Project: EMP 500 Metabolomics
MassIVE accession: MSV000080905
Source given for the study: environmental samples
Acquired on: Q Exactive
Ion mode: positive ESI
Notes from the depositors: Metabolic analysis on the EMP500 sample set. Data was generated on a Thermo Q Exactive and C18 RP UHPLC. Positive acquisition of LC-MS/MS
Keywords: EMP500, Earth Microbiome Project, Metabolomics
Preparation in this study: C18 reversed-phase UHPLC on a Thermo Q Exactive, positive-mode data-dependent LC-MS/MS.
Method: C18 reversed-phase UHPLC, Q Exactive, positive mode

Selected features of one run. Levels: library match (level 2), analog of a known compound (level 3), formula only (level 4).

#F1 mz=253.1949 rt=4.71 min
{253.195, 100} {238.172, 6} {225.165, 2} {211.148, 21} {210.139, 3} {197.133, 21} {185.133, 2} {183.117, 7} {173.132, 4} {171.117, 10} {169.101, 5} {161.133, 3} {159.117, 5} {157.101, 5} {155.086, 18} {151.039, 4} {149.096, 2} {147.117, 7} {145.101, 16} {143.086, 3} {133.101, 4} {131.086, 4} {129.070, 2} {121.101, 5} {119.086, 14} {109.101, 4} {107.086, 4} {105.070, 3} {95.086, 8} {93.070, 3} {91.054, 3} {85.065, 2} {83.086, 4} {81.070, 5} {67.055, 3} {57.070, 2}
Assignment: Composition C19H25+; not identified further. (p = 1.00).
Fragment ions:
  57.070 C4H9+ loss of C15H16
  67.055 C5H7+ loss of C14H18
  81.070 C6H9+ loss of C13H16
  83.086 C6H11+ loss of C13H14
  91.054 C7H7+ loss of C12H18
  93.070 C7H9+ loss of C12H16
  95.086 C7H11+ loss of C12H14
  105.070 C8H9+ loss of C11H16
  107.086 C8H11+ loss of C11H14
  109.101 C8H13+ loss of C11H12
  119.086 C9H11+ loss of C10H14
  129.070 C10H9+ loss of C9H16
  143.086 C11H11+ loss of C8H14
  155.086 C12H11+ loss of C7H14
  157.101 C12H13+ loss of C7H12
  161.133 C12H17+ loss of C7H8
  169.101 C13H13+ loss of C6H12
  171.117 C13H15+ loss of C6H10
  183.117 C14H15+ loss of C5H10
  185.133 C14H17+ loss of C5H8
  197.133 C15H17+ loss of C4H8
  211.148 C16H19+ loss of C3H6
  225.165 C17H21+ loss of C2H4
  238.172 C18H22+•
  253.195 C19H25+ precursor

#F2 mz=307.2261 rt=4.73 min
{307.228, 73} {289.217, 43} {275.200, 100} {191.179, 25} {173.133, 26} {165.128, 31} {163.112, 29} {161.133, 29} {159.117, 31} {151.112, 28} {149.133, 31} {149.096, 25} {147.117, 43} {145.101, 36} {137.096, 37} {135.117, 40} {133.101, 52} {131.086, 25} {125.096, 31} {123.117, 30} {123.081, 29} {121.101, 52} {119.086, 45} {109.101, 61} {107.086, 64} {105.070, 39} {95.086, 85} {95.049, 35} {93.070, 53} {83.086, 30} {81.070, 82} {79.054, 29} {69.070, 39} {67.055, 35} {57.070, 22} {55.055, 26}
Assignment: Composition C19H31O3+; not identified further. (p = 1.00).
Fragment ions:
  55.055 C4H7+
  57.070 C4H9+
  67.055 C5H7+
  69.070 C5H9+
  79.054 C6H7+
  81.070 C6H9+
  83.086 C6H11+
  93.070 C7H9+
  95.049 C6H7O+
  95.086 C7H11+
  105.070 C8H9+
  107.086 C8H11+
  109.101 C8H13+ loss of C11H18O3
  119.086 C9H11+ loss of C10H20O3
  123.081 C8H11O+ loss of C11H20O2
  125.096 C8H13O+ loss of C11H18O2
  137.096 C9H13O+ loss of C10H18O2
  149.096 C10H13O+ loss of C9H18O2
  149.133 C11H17+ loss of C8H14O3
  151.112 C10H15O+ loss of C9H16O2
  161.133 C12H17+ loss of C7H14O3
  163.112 C11H15O+ loss of C8H16O2
  165.128 C11H17O+ loss of C8H14O2
  191.179 C14H23+ loss of C5H8O3
  275.200 C18H27O2+ loss of CH4O
  289.217 C19H29O2+ loss of H2O
  307.228 C19H31O3+ precursor

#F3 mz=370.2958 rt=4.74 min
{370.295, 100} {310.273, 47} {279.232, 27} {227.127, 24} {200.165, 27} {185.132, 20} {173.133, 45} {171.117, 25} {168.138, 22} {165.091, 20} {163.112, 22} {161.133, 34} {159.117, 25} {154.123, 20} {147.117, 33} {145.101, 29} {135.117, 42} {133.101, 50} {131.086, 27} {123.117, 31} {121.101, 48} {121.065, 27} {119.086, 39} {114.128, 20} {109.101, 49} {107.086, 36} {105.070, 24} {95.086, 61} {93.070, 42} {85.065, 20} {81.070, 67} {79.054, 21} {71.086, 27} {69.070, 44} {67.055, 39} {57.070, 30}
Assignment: Composition C21H40NO4+; not identified further. (p = 0.96).
Fragment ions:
  57.070 C4H9+
  67.055 C5H7+
  69.070 C5H9+
  71.086 C5H11+
  79.054 C6H7+
  81.070 C6H9+
  85.065 C5H9O+
  93.070 C7H9+
  95.086 C7H11+
  105.070 C8H9+
  107.086 C8H11+
  109.101 C8H13+
  119.086 C9H11+
  121.065 C8H9O+
  154.123 C9H16NO+
  161.133 C12H17+
  163.112 C11H15O+
  165.091 C10H13O2+
  168.138 C10H18NO+
  171.117 C13H15+ loss of C8H25NO4
  185.132 C14H17+ loss of C7H23NO4
  200.165 C11H22NO2+ loss of C10H18O2
  227.127 C12H19O4+ loss of C9H21N
  279.232 C18H31O2+ loss of C3H9NO2
  310.273 C19H36NO2+ loss of C2H4O2
  370.295 C21H40NO4+ precursor

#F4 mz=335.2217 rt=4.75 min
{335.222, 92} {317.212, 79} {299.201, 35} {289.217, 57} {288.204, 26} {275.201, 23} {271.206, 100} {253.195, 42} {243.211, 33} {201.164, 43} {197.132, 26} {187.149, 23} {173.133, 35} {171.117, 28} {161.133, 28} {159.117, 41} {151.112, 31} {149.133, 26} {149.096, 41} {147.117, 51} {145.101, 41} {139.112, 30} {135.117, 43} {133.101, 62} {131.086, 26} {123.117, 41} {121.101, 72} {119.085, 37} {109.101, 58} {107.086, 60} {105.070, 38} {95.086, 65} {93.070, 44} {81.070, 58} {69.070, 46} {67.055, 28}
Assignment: C20H31O4+; most likely C20H30O4 as [M+H]+. No structure assigned. (p = 0.94).
Candidates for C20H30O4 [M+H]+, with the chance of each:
  C=CC1(C)CC(O)C2(CCC3C(C)(C(=O)O)CCCC3(C)C2=O)C1: 0.23
  CC1(C(=O)O)CCCC2(C)C3CCC4CC3(CCC12)CC4C(=O)O: 0.10
  Agathic acid, C=C1CCC2C(C)(C(=O)O)CCCC2(C)C1CCC(C)=CC(=O)O: 0.05
  CC12CCC3C4(C)CCCC(C)(C(=O)O)C4CCC3(C1)C(O)C2=O: 0.04
  CC1C(=O)C23CCC4C(C)(C(=O)O)CCCC4(C)C2(O)CCC1C3: 0.04
  none of these: 0.54
Fragment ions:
  67.055 C5H7+
  69.070 C5H9+
  81.070 C6H9+
  93.070 C7H9+
  95.086 C7H11+
  105.070 C8H9+
  107.086 C8H11+
  109.101 C8H13+
  119.085 C9H11+
  139.112 C9H15O+ loss of C11H16O3
  149.096 C10H13O+ loss of C10H18O3
  149.133 C11H17+ loss of C9H14O4
  151.112 C10H15O+ loss of C10H16O3
  161.133 C12H17+ loss of C8H14O4
  171.117 C13H15+ loss of C7H16O4
  187.149 C14H19+ loss of C6H12O4
  201.164 C15H21+ loss of C5H10O4
  243.211 C18H27+ loss of C2H4O4
  253.195 C19H25+ loss of CH6O4
  271.206 C19H27O+ loss of CH2O2 + H2O
  275.201 C18H27O2+ loss of C2H4O2
  289.217 C19H29O2+ loss of CH2O2
  299.201 C20H27O2+ loss of 2 H2O
  317.212 C20H29O3+ loss of H2O
  335.222 C20H31O4+ precursor

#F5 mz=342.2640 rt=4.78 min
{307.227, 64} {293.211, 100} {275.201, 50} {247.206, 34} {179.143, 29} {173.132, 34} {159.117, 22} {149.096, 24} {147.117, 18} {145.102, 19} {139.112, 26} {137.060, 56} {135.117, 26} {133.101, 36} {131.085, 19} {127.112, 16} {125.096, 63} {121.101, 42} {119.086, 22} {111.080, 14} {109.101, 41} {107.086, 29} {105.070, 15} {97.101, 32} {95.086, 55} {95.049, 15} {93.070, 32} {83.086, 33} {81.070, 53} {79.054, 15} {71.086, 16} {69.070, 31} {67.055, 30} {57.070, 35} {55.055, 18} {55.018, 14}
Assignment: Composition C19H36NO4+; not identified further. (p = 1.00).
Fragment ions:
  55.018 C3H3O+
  55.055 C4H7+
  57.070 C4H9+
  67.055 C5H7+
  69.070 C5H9+
  71.086 C5H11+
  79.054 C6H7+
  81.070 C6H9+
  83.086 C6H11+
  93.070 C7H9+
  95.049 C6H7O+
  95.086 C7H11+
  97.101 C7H13+
  105.070 C8H9+
  107.086 C8H11+
  109.101 C8H13+
  111.080 C7H11O+
  119.086 C9H11+
  125.096 C8H13O+
  127.112 C8H15O+
  137.060 C8H9O2+
  139.112 C9H15O+
  149.096 C10H13O+ loss of C9H23NO3
  179.143 C12H19O+ loss of C7H17NO3
  247.206 C17H27O+ loss of C2H9NO3
  275.201 C18H27O2+ loss of CH9NO2
  293.211 C18H29O3+ loss of CH7NO
  307.227 C19H31O3+ loss of H2O + NH3

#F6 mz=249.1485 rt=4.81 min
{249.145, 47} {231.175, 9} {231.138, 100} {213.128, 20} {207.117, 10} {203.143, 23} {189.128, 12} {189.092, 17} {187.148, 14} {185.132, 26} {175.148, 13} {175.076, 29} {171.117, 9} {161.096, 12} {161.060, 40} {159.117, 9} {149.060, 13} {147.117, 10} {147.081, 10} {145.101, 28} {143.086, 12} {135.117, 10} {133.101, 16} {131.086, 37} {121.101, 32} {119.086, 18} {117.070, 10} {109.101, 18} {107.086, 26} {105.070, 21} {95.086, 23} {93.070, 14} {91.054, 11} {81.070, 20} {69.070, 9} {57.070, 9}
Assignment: Composition C15H21O3+; not identified further. (p = 1.00).
Fragment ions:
  57.070 C4H9+ loss of C11H12O3
  69.070 C5H9+ loss of C10H12O3
  81.070 C6H9+ loss of C9H12O3
  91.054 C7H7+ loss of C8H14O3
  93.070 C7H9+ loss of C8H12O3
  95.086 C7H11+ loss of C8H10O3
  105.070 C8H9+ loss of C7H12O3
  107.086 C8H11+ loss of C7H10O3
  109.101 C8H13+ loss of C7H8O3
  117.070 C9H9+ loss of C6H12O3
  119.086 C9H11+ loss of C6H10O3
  143.086 C11H11+ loss of C4H10O3
  147.081 C10H11O+ loss of C5H10O2
  149.060 C9H9O2+ loss of C6H12O
  161.060 C10H9O2+ loss of C5H12O
  161.096 C11H13O+ loss of C4H8O2
  171.117 C13H15+ loss of C2H6O3
  175.076 C11H11O2+ loss of C4H10O
  175.148 C13H19+ loss of C2H2O3
  185.132 C14H17+ loss of CH2O2 + H2O
  187.148 C14H19+ loss of CH2O3
  189.092 C12H13O2+ loss of C3H8O
  189.128 C13H17O+ loss of C2H4O2
  203.143 C14H19O+ loss of CH2O2
  213.128 C15H17O+ loss of 2 H2O
  231.138 C15H19O2+ loss of H2O

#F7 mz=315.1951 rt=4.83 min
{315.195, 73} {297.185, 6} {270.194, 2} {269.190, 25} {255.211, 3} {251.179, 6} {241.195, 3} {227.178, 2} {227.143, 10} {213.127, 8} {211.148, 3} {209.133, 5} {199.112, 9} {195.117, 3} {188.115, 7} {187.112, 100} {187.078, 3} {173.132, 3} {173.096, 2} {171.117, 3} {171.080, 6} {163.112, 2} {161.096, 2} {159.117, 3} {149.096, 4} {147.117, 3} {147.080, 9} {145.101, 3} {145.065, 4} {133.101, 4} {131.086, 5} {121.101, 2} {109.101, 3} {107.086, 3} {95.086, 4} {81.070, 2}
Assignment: C20H26O3, [M+H]+: 1,4a-dimethyl-9-oxo-7-propan-2-yl-3,4,10,10a-tetrahydro-2H-phenanthrene-1-carboxylic acid or an isomer (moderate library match). CC(C)c1ccc2c(c1)C(=O)CC1C(C)(C(=O)O)CCCC21C.
Fragment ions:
  81.070 C6H9+
  107.086 C8H11+
  109.101 C8H13+
  145.065 C10H9O+ loss of C10H18O2
  147.080 C10H11O+ loss of C10H16O2
  149.096 C10H13O+ loss of C10H14O2
  163.112 C11H15O+ loss of C9H12O2
  171.080 C12H11O+ loss of C8H16O2
  171.117 C13H15+ loss of C7H12O3
  173.096 C12H13O+ loss of C8H14O2
  187.112 C13H15O+ loss of C7H12O2
  199.112 C14H15O+ loss of C6H12O2
  209.133 C16H17+ loss of C4H10O3
  213.127 C15H17O+ loss of C5H10O2
  227.143 C16H19O+ loss of C4H8O2
  251.179 C19H23+ loss of CH2O2 + H2O
  269.190 C19H25O+ loss of CH2O2
  315.195 C20H27O3+ precursor

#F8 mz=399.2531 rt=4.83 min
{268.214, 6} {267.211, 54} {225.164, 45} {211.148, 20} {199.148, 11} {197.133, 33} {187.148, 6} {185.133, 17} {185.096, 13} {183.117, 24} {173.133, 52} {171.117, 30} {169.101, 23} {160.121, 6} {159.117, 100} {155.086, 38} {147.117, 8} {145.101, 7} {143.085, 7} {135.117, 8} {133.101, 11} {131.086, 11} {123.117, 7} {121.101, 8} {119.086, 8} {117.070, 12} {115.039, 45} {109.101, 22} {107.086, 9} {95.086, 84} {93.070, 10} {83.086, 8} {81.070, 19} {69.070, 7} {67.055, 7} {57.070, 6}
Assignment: Composition C25H35O4+; not identified further. Class: Prenol lipids. (p = 0.99).
Fragment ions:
  57.070 C4H9+
  67.055 C5H7+
  69.070 C5H9+
  81.070 C6H9+
  83.086 C6H11+
  93.070 C7H9+
  95.086 C7H11+
  107.086 C8H11+
  109.101 C8H13+
  115.039 C5H7O3+
  117.070 C9H9+
  119.086 C9H11+
  143.085 C11H11+
  155.086 C12H11+
  169.101 C13H13+
  171.117 C13H15+
  183.117 C14H15+
  185.096 C13H13O+
  185.133 C14H17+
  187.148 C14H19+
  197.133 C15H17+
  199.148 C15H19+
  211.148 C16H19+ loss of C9H16O4
  225.164 C17H21+ loss of C8H14O4
  267.211 C20H27+ loss of C5H8O4
